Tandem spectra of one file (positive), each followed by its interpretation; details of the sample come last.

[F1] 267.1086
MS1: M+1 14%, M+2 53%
267.108 14 <C11H15N4O4+ (precursor)>
249.099 10 <C11H13N4O3+>
221.103 22 <C10H13N4O2+>
204.077 4
194.093 6
176.082 25 <C9H10N3O+>
166.062 5 <C7H8N3O2+>
148.088 3
110.071 100 <C5H8N3+>
95.061 4
93.045 3
84.044 19 <C4H6NO+>
83.060 4 <C4H7N2+>
82.053 7
81.044 4
Result: The ion is C11H15N4O4+. Class: Carboxylic acids and derivatives. Confidence 1.00. RT = 8.7 min Collision energy 50.

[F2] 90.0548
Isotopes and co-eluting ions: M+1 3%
90.055 4 <C3H8NO2+ (precursor)>
44.049 100 <C2H6N+>
Result: The ion is C3H8NO2+. Confidence 1.00. RT = 8.7 min Collision energy 50.
Chance of each structure for C3H7NO2 [M+H]+: Alanine, CC(N)C(=O)O 5%; Sarcosine, CNCC(=O)O 4%; beta-Alanine, NCCC(=O)O 4%; not listed 87%

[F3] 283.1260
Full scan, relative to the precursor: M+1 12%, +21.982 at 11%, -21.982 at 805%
283.128 75 <C11H20N2NaO5+ (precursor)>
170.042 100 <C5H9NNaO4+>
152.032 62 <C5H7NNaO3+>
136.076 48 <C8H10NO+>
Result: Ion C11H20N2NaO5+, likely [M+Na]+ of C11H20N2O5; structure open. Class: Carboxylic acids and derivatives. Confidence 0.99. RT = 8.7 min Collision energy 50.
Chance of each structure for C11H20N2O5 [M+Na]+: Leu-Glu, CC(C)CC(N)C(=O)NC(CCC(=O)O)C(=O)O 8%; Isoleucylglutamate, CCC(C)C(N)C(=O)NC(CCC(=O)O)C(=O)O 3%; not listed 89%

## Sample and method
Sample origin: Escherichia coli
Mass spectrometer: Thermo Orbitrap Exploris 240
Dose: 4x MIC
Time: 4 h
Material: culture supernatant
Strain: clinical isolate
Title: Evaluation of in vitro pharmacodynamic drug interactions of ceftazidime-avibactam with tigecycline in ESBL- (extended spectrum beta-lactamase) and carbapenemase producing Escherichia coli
